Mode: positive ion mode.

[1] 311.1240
311.1215|39 = C14H19N2O6+ precursor
294.1342|45
294.1174|65
293.1136|390 = C14H17N2O5+ loss of H2O
249.1241|48 = C13H17N2O3+ loss of CH2O3
248.1118|134
247.1084|717 = C13H15N2O3+ loss of CH2O2 + H2O
213.1240|50 = C10H17N2O3+ loss of C4H2O3
202.0871|98 = C12H12NO2+
183.1134|41
183.0854|88
182.0819|845 = C9H12NO3+ (piece *NC(Cc1ccc(O)cc1)C(=O)O)
166.0867|110 = C9H12NO2+
166.0531|72
165.0552|409 = C9H9O3+ (piece *C(Cc1ccc(O)cc1)C(=O)O)
153.0662|53 = C7H9N2O2+
147.0445|40 = C9H7O2+
137.0796|93
136.0764|999 = C8H10NO+ tyrosine immonium
130.0869|97
129.1027|66 = C6H13N2O+
123.0445|57 = C7H7O2+
122.0718|119
120.0813|236 = C8H10N+ phenylalanine immonium
116.0711|56 = C5H10NO2+
111.0445|46
110.0717|86
107.0495|67 = C7H7O+ hydroxybenzyl
102.0552|133 = C4H8NO2+ (piece *C(N)CCC(=O)O)
86.0967|118 = C5H12N+
85.0651|44
84.0811|256 = C5H10N+
84.0447|527 = C4H6NO+
81.0338|47
72.0812|52
70.0655|150
ID: Level 2: alpha-Glutamyl-Tyrosine | C14H18N2O6 | [M+H]+ | O=C(O)CCC(N)C(=O)NC(Cc1ccc(O)cc1)C(=O)O Isomers are not excluded. Compound class: Carboxylic acids and derivatives. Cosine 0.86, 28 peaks. It comes off at 0.5 min.

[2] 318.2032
219.1345|50 = C9H19N2O4+ loss of C5H9NO
213.1603|72 = C11H21N2O2+
201.1242|169 = C9H17N2O3+
201.0878|79 = C8H13N2O4+
199.1450|216 = C10H19N2O2+
185.1656|260 = C10H21N2O+
185.1291|68 = C9H17N2O2+
173.1291|784 = C8H17N2O2+
173.0927|119 = C7H13N2O3+
172.1530|65
171.1497|538 = C9H19N2O+
157.1339|287 = C8H17N2O+
155.0819|60 = C7H11N2O2+
154.0867|188 = C8H12NO2+
147.0770|55 = C5H11N2O3+
144.1024|413 = C7H14NO2+
143.1185|48 = C7H15N2O+
130.0868|86 = C6H12NO2+
130.0505|65 = C5H8NO3+
129.1027|59 = C6H13N2O+
128.1074|45 = C7H14NO+
126.0919|170 = C7H12NO+
121.0652|62 = C8H9O+
120.0660|75 = C4H10NO3+
118.0866|64 = C5H12NO2+
102.0553|96 = C4H8NO2+
98.0967|41 = C6H12N+
87.1000|48
87.0555|55 = C3H7N2O+
86.0967|929 = C5H12N+
84.0811|132 = C5H10N+
84.0447|52 = C4H6NO+
73.0845|49
72.0812|999 = C4H10N+
70.0656|72 = C4H8N+
60.0449|45 = C2H6NO+
ID: Likely formula C14H27N3O5 ([M+H]+, ion C14H28N3O5+). Class: Polypeptides. It comes off at 0.5 min.

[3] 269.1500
269.1500|999 = C13H21N2O4+ precursor
253.1185|17 = C12H17N2O4+ loss of CH4
252.1233|20 = C13H18NO4+ loss of NH3
251.1389|18 = C13H19N2O3+ loss of H2O
251.1033|14
250.1556|23
223.1077|13 = C11H15N2O3+ loss of C2H6O
221.0926|50 = C11H13N2O3+ loss of C2H8O
211.1085|74 = C10H15N2O3+ loss of C3H6O
207.1134|37 = C11H15N2O2+ loss of C2H6O2
197.0928|12 = C9H13N2O3+ loss of C4H8O
179.1546|13 = C11H19N2+ loss of C2H2O4
175.0871|13 = C10H11N2O+ loss of C3H10O3
170.1009|20
169.0976|219 = C8H13N2O2+
155.0431|44
153.0412|74
140.0712|24 = C7H10NO2+
136.0765|11 = C8H10NO+
134.0969|18 = C9H12N+
130.0868|11 = C6H12NO2+
128.0711|17 = C6H10NO2+
127.0394|20 = C6H7O3+
120.0812|18 = C8H10N+
112.0760|21 = C6H10NO+
110.0716|49
109.0764|12 = C6H9N2+
101.0600|99 = C5H9O2+
86.0967|16 = C5H12N+
84.0811|67 = C5H10N+
83.0494|15 = C5H7O+
81.0338|25 = C5H5O+
72.0812|13 = C4H10N+
70.0656|33 = C4H8N+
69.0452|152 = C3H5N2+
55.0548|62 = C4H7+
ID: Tentative composition C13H21N2O4+. Another ion of the same compound would help confirm this. It comes off at 0.6 min.

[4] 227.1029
227.1027|209 = C10H15N2O4+ precursor
210.1242|40
210.1130|51
210.0965|103
210.0771|33
209.1290|71
209.0927|870 = C10H13N2O3+ loss of H2O
200.1401|29
192.0662|48
183.1134|41
182.1011|61
182.0820|41
182.0454|44
181.1340|206
181.0977|534 = C9H13N2O2+ loss of CH2O2
166.0867|92
164.0708|46
155.1184|30
154.0503|60
141.1028|64 = C7H13N2O+ loss of C3H2O3
139.0395|145
138.0554|35
136.0763|34
128.0710|38 = C6H10NO2+ loss of C4H5NO2
126.0555|49
116.0710|410 = C5H10NO2+
110.0603|30
109.0764|33
98.0603|41 = C5H8NO+
86.0967|125 = C5H12N+
84.0810|411 = C5H10N+
84.0446|411 = C4H6NO+
72.0812|42 = C4H10N+
71.0689|44
70.0656|999 = C4H8N+
69.0703|31
ID: Formula C10H14N2O4, ion [M+H]+. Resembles PyroGlu-Pro (OC(=O)C1CCCN1C(=O)C1CCC(=O)N1) but not peak for peak; possibly an isomer. Compound class: Organic acids and derivatives > Carboxylic acids and derivatives. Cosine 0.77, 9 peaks. It comes off at 0.6 min.

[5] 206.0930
206.0931|651 = C10H12N3O2+ precursor
188.0383|137
171.0656|177
164.0823|322 = C8H10N3O+ loss of C2H2O
162.1028|291 = C9H12N3+ loss of CO2
162.0920|132
162.0552|123 = C9H8NO2+ loss of CH4N2
161.0600|113
160.0762|165
159.1212|150
155.0343|188
153.0550|118
150.0547|109 = C8H8NO2+ loss of C2H4N2
146.0605|110 = C9H8NO+ loss of CH4N2O
142.0326|120
136.0763|125 = C8H10NO+ loss of C2H2N2O
131.0537|164
130.0504|118
129.1027|112
125.0602|197 = C7H9O2+ loss of C3H3N3
124.0398|400 = C6H6NO2+ loss of C4H6N2
122.0605|259 = C7H8NO+ loss of C3H4N2O
112.0509|999 = C4H6N3O+ loss of C6H6O
111.0444|457 = C6H7O2+ loss of C4H5N3
108.0447|327 = C6H6NO+ loss of C4H6N2O
96.0446|331 = C5H6NO+
95.0606|259 = C5H7N2+
88.0395|107 = C3H6NO2+
86.0967|172
85.0651|168 = C5H9O+
84.0810|206
84.0447|117 = C4H6NO+
83.0494|243 = C5H7O+
81.0338|226 = C5H5O+
72.0812|137
70.0656|168 = C4H8N+
ID: Ion formula C10H12N3O2+; adduct and structure open. Another ion of the same compound would help confirm this. It comes off at 0.5 min.

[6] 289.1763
289.1763|292 = C13H25N2O5+ precursor
201.1242|42 = C9H17N2O3+ loss of C4H8O2
185.1655|24
173.1290|227 = C8H17N2O2+
171.1132|24
155.0899|46
154.0867|511 = C8H12NO2+
145.1057|77
144.1024|999 = C7H14NO2+
143.1184|133 = C7H15N2O+
127.0951|36
126.0918|432 = C7H12NO+
120.0659|31
101.0600|62 = C5H9O2+
98.0966|85 = C6H12N+
86.0967|189 = C5H12N+
84.0810|27
72.0812|28
70.0656|24
ID: Likely formula C13H24N2O5 ([M+H]+, ion C13H25N2O5+). Class: Carboxylic acids and derivatives. It comes off at 0.6 min.

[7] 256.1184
256.1184|999 = C12H18NO5+ precursor
239.1028|14
238.1192|29
238.1077|11
238.0714|36
237.1238|17
212.1286|16
211.1166|65
210.1131|496 = C11H16NO3+ loss of CH2O2
210.0777|11
195.1136|29
193.1061|20
192.1026|170 = C11H14NO2+ loss of CH2O2 + H2O
192.0662|37 = C10H10NO3+ loss of C2H8O2
182.0819|11
164.0709|18
130.0505|14
126.0554|75 = C6H8NO2+
111.0443|11
100.0759|15
86.0967|12
85.0651|32 = C5H9O+
84.0810|32 = C5H10N+
84.0447|15
70.0656|27 = C4H8N+
ID: Likely formula C12H17NO5 ([M+H]+, ion C12H18NO5+). Class: Carboxylic acids and derivatives. It comes off at 0.5 min.

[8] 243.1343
243.1345|149 = C11H19N2O4+ precursor
226.0714|23
225.1238|47 = C11H17N2O3+ loss of H2O
215.1395|21
207.1135|20
198.1245|28
198.0770|31
197.1294|88 = C10H17N2O2+ loss of CH2O2
181.0978|24
179.1184|37
175.1195|24
173.1290|34
152.0710|34
145.0977|21
142.0327|25
129.1027|31
128.0540|61
127.0507|999 = C5H7N2O2+
126.0919|89 = C7H12NO+
118.0867|69 = C5H12NO2+
117.0550|182 = C5H9O3+
116.0710|27
101.0600|67 = C5H9O2+
100.1123|29
100.0759|163 = C5H10NO+
99.0443|113 = C5H7O2+
86.0967|72 = C5H12N+
84.0811|81 = C5H10N+
84.0447|35
81.0338|67 = C5H5O+
74.0605|28
73.0288|30
72.0812|46 = C4H10N+
71.0496|35
70.0656|86 = C4H8N+
69.0340|47 = C4H5O+
ID: Ion formula C11H19N2O4+; adduct and structure open. It comes off at 0.5 min.

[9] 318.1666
302.1718|37
229.1187|57 = C10H17N2O4+ loss of C3H7NO2
225.1237|34
215.1395|59 = C10H19N2O3+
213.1603|32
205.0825|40
201.1241|152 = C9H17N2O3+
200.1401|49 = C9H18N3O2+
197.1293|102 = C10H17N2O2+
187.1084|59 = C8H15N2O3+
185.1655|86 = C10H21N2O+
185.1291|27
183.1134|45 = C9H15N2O2+
174.1130|76 = C8H16NO3+
173.1290|571 = C8H17N2O2+
171.1132|81 = C8H15N2O2+
157.1339|113 = C8H17N2O+
148.0609|247 = C5H10NO4+
144.1216|43
143.1184|506 = C7H15N2O+
142.0867|61 = C7H12NO2+
130.0504|89 = C5H8NO3+
128.1075|26
120.0659|34
102.0552|74 = C4H8NO2+
100.0759|47 = C5H10NO+
87.1000|56
87.0555|55 = C3H7N2O+
86.0966|999 = C5H12N+
84.0810|42 = C5H10N+
84.0446|72 = C4H6NO+
75.0557|40 = C2H7N2O+
72.0812|108 = C4H10N+
70.0655|95 = C4H8N+
69.0703|24
60.0449|31
ID: Likely formula C13H23N3O6 ([M+H]+, ion C13H24N3O6+). Class: Polypeptides. It comes off at 0.5 min.

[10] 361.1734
266.1029|54 = C13H16NO5+ loss of CH9N3O2
257.1137|59 = C11H17N2O5+
229.1190|59 = C10H17N2O4+
228.1347|138 = C10H18N3O3+
217.0823|70 = C8H13N2O5+
215.1395|291 = C10H19N2O3+
214.1556|68 = C10H20N3O2+
201.1437|94
201.1242|295 = C9H17N2O3+
200.1402|840 = C9H18N3O2+
197.1293|214 = C10H17N2O2+
196.1452|138 = C10H18N3O+
187.1448|394 = C9H19N2O2+
183.1136|216 = C9H15N2O2+
181.0612|80 = C8H9N2O3+
166.0867|93 = C9H12NO2+
155.1183|188 = C8H15N2O+
141.1029|135 = C7H13N2O+
134.0454|85 = C4H8NO4+
129.1027|257 = C6H13N2O+
129.0664|117 = C5H9N2O2+
120.0812|52 = C8H10N+
120.0660|362 = C4H10NO3+
118.0866|204 = C5H12NO2+
116.0710|66 = C5H10NO2+
110.0717|56 = C5H8N3+
102.0552|160 = C4H8NO2+
101.0713|72 = C4H9N2O+
88.0395|126 = C3H6NO2+
87.0555|64 = C3H7N2O+
86.0967|999 = C5H12N+
84.0811|188 = C5H10N+
84.0447|189 = C4H6NO+
74.0604|145 = C3H8NO+
72.0812|268 = C4H10N+
70.0655|132 = C4H8N+
ID: Likely formula C14H24N4O7 ([M+H]+, ion C14H25N4O7+). It comes off at 0.5 min.

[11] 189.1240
189.1239|33 = C8H17N2O3+ precursor
144.1216|68
143.1183|779 = C7H15N2O+ loss of CH2O2
133.1057|39
132.1024|531 = C6H14NO2+ loss of C2H3NO
118.0865|21
87.0999|56
86.0966|999 = C5H12N+
75.0556|236 = C2H7N2O+
69.0703|42 = C5H9+
ID: Likely formula C8H16N2O3 ([M+H]+, ion C8H17N2O3+). Class: Carboxylic acids and derivatives. It comes off at 0.5 min.
Ranked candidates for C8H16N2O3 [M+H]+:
15% Gly-Ile, CCC(C)C(NC(=O)CN)C(=O)O
12% Gly-Leu, CC(C)CC(NC(=O)CN)C(=O)O
73% other

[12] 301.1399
301.1394|215 = C13H21N2O6+ precursor
284.1330|151
283.1294|999 = C13H19N2O5+ loss of H2O
239.1031|156 = C11H15N2O4+ loss of C2H6O2
227.1031|297 = C10H15N2O4+ loss of C3H6O2
215.1395|214 = C10H19N2O3+ loss of C3H2O3
209.0927|69 = C10H13N2O3+ loss of C3H8O3
200.1402|145
185.0927|125 = C8H13N2O3+
183.1134|47 = C9H15N2O2+
181.0976|77 = C9H13N2O2+
166.0867|38
158.0925|97
158.0816|143 = C7H12NO3+
157.0975|200 = C7H13N2O2+
155.1183|52 = C8H15N2O+
142.0868|50 = C7H12NO2+
140.0712|444 = C7H10NO2+
137.0464|44
129.0744|59
128.0711|936 = C6H10NO2+
124.0761|45 = C7H10NO+
122.0605|44 = C7H8NO+
116.0710|699 = C5H10NO2+
112.0760|70 = C6H10NO+
110.0716|43
110.0603|55 = C6H8NO+
100.0759|43 = C5H10NO+
98.0603|244 = C5H8NO+
96.0446|51 = C5H6NO+
86.0967|221 = C5H12N+
84.0810|139 = C5H10N+
84.0446|163 = C4H6NO+
72.0812|103 = C4H10N+
70.0655|604 = C4H8N+
60.0449|40 = C2H6NO+
ID: Likely formula C13H20N2O6 ([M+H]+, ion C13H21N2O6+). It comes off at 0.5 min.

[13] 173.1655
173.1654|528 = C9H21N2O+ precursor
157.1420|41
156.1387|416 = C9H18NO+ loss of NH3
156.1024|34
156.0659|40
156.0482|68
139.0759|54
131.1184|219 = C6H15N2O+ loss of C3H6
129.1027|39
128.1439|43 = C8H18N+ loss of CH3NO
128.1075|53 = C7H14NO+ loss of C2H7N
128.0711|268
126.0376|43
118.0866|29
116.0710|46
115.0758|33
114.0917|425 = C6H12NO+ loss of C3H9N
114.0190|84
111.0444|44
103.1233|71 = C5H15N2+ loss of C4H6O
100.0759|107 = C5H10NO+ loss of C4H11N
99.0443|33
87.1000|55
87.0443|28
86.0967|999 = C5H12N+ loss of C4H9NO
86.0239|27
84.0810|30
84.0446|29
83.0495|73 = C5H7O+ loss of C4H14N2
82.0654|28
79.0546|29
72.0812|135 = C4H10N+
71.0496|68 = C4H7O+
70.0656|58 = C4H8N+
69.0703|35
60.0450|28
ID: Likely formula C9H20N2O ([M+H]+, ion C9H21N2O+). Class: Carboximidic acids and derivatives. It comes off at 0.5 min.

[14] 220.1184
220.1184|329 = C9H18NO5+ precursor
203.1116|33
202.1082|314 = C9H16NO4+ loss of H2O
185.1009|24
184.0975|214 = C9H14NO3+ loss of 2 H2O
174.1130|30 = C8H16NO3+ loss of CH2O2
173.1290|78
166.0867|25 = C9H12NO2+ loss of 3 H2O
142.0868|60 = C7H12NO2+ loss of C2H6O3
133.1058|21
132.1024|131
124.0761|110 = C7H10NO+ loss of C2H8O4
116.0346|143 = C4H6NO3+ (piece *C(=O)NCCC(=O)O)
103.0756|69 = C5H11O2+ (piece *C(O)C(C)(C)CO)
98.0239|94 = C4H4NO2+
95.0493|35 = C6H7O+
91.0585|34
90.0551|999 = C3H8NO2+
86.0967|135 = C5H12N+
85.0650|79 = C5H9O+
73.0288|23 = C3H5O2+
72.0448|95 = C3H6NO+
70.0292|29 = C3H4NO+
69.0703|37 = C5H9+
67.0547|23 = C5H7+
60.0450|175
59.0497|25 = C3H7O+
57.0705|26 = C4H9+
ID: [M+H]+ of pantothenic acid (C9H17NO5); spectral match. CC(C)(CO)C(O)C(=O)NCCC(=O)O. Class: Organic oxygen compounds / Organooxygen compounds. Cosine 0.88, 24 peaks. It comes off at 0.6 min.

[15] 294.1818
294.1819|194 = C15H24N3O3+ precursor
279.0982|25
277.1551|70 = C15H21N2O3+ loss of NH3
277.1184|33
262.0715|67
237.0875|40
216.0659|72
183.0522|23
182.0818|64 = C9H12NO3+
166.0867|25
165.1027|28
165.0550|71 = C9H9O3+
148.0397|42 = C8H6NO2+
147.1133|101 = C6H15N2O2+
147.0769|190 = C5H11N2O3+
146.0605|37
138.0555|33
136.0763|81 = C8H10NO+
130.1062|23
130.0868|89 = C6H12NO2+
130.0504|119 = C5H8NO3+
129.1027|307 = C6H13N2O+
121.0845|30
120.0812|275 = C8H10N+
101.1076|54 = C5H13N2+
88.0477|31
87.0555|52 = C3H7N2O+
87.0443|232 = C4H7O2+
86.0967|61 = C5H12N+
85.0844|53
85.0399|68 = C3H5N2O+
85.0287|26
84.0810|999 = C5H10N+
84.0446|44 = C4H6NO+
72.0812|38
70.0656|54 = C4H8N+
ID: Ion formula C15H24N3O3+; adduct and structure open. Class: Carboxylic acids and derivatives. It comes off at 0.5 min.

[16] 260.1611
260.1614|27 = C11H22N3O4+ precursor
244.1379|47
243.1537|131
243.1346|365 = C11H19N2O4+ loss of NH3
242.1504|999 = C11H20N3O3+ loss of H2O
225.1238|38
214.1444|44
198.1327|88
197.1293|755 = C10H17N2O2+ loss of CH5NO2
196.1453|228 = C10H18N3O+ loss of CH2O2 + H2O
185.1292|20
169.1340|31
157.1339|92 = C8H17N2O+
133.1057|21
132.1024|292 = C6H14NO2+
129.0663|255 = C5H9N2O2+
101.0712|72 = C4H9N2O+
87.1000|32
86.0967|585 = C5H12N+
84.0810|34
84.0447|391 = C4H6NO+
83.0607|410 = C4H7N2+
69.0703|28
ID: Likely formula C11H21N3O4 ([M+H]+, ion C11H22N3O4+). Class: Carboxylic acids and derivatives. It comes off at 0.5 min.
Ranked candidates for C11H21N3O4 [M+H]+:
10% Gln-Ile, CCC(C)C(NC(=O)C(N)CCC(N)=O)C(=O)O
6% Gln-Leu, CC(C)CC(NC(=O)C(N)CCC(N)=O)C(=O)O
84% other

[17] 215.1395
215.1394|108 = C10H19N2O3+ precursor
198.0769|74
189.0699|51
170.0816|22 = C8H12NO3+ loss of C2H7N
117.0743|59
116.0710|999 = C5H10NO2+ (piece *N1CCCC1C(=O)O)
115.0870|31
114.0376|32
86.0967|70 = C5H12N+
84.0811|25 = C5H10N+
73.0845|24
72.0812|895 = C4H10N+ valine immonium
70.0656|131 = C4H8N+ pyrrolinium (proline/pyrrolidine immonium)
55.0548|51 = C4H7+
ID: Neutral formula C10H18N2O3 ([M+H]+); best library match Valylproline, SMILES CC(C)C(N)C(=O)N1CCCC1C(=O)O. Class: Organic acids and derivatives > Carboxylic acids and derivatives. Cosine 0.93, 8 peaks. Possibly an in-source product of scan 12. It comes off at 0.5 min.

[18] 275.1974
275.1971|999 = C13H27N2O4+ precursor
257.1865|145 = C13H25N2O3+ loss of H2O
239.1759|54 = C13H23N2O2+ loss of 2 H2O
230.1393|44 = C11H20NO4+ loss of C2H7N
205.1554|172 = C9H21N2O3+ loss of C4H6O
201.1242|147 = C9H17N2O3+ loss of C4H10O
189.1239|41 = C8H17N2O3+ loss of C5H10O
187.1448|160 = C9H19N2O2+ loss of C4H8O2
186.0768|75
174.1326|54
173.1290|977 = C8H17N2O2+
169.1340|59 = C9H17N2O+
168.0660|99
158.1179|57 = C8H16NO2+
144.1024|46 = C7H14NO2+
144.0660|122 = C6H10NO3+
142.1232|134 = C8H16NO+
140.0712|300 = C7H10NO2+
138.0556|633 = C7H8NO2+
130.0868|332 = C6H12NO2+
129.1028|68 = C6H13N2O+
128.1075|46 = C7H14NO+
126.1282|43 = C8H16N+
126.0555|102 = C6H8NO2+
124.1126|133 = C8H14N+
112.0760|150 = C6H10NO+
102.0375|49
101.0600|45 = C5H9O2+
98.0602|43 = C5H8NO+
87.0555|94 = C3H7N2O+
86.0967|330 = C5H12N+
84.0811|490 = C5H10N+
84.0447|80 = C4H6NO+
72.0812|82 = C4H10N+
70.0656|97 = C4H8N+
60.0449|75 = C2H6NO+
ID: Likely formula C13H26N2O4 ([M+H]+, ion C13H27N2O4+). Class: Carboxylic acids and derivatives. It comes off at 0.5 min.

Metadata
Organism: Homo sapiens
Mass spectrometer: Q Exactive
Study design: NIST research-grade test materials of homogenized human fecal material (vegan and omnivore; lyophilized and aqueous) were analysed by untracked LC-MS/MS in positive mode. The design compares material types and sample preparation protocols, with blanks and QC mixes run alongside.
Method: Q Exactive, C18 reverse phase, positive mode
Material form: lyophilized
Extract: methanol-water (1:1)
Material: feces
Treatment: omnivore diet
Title: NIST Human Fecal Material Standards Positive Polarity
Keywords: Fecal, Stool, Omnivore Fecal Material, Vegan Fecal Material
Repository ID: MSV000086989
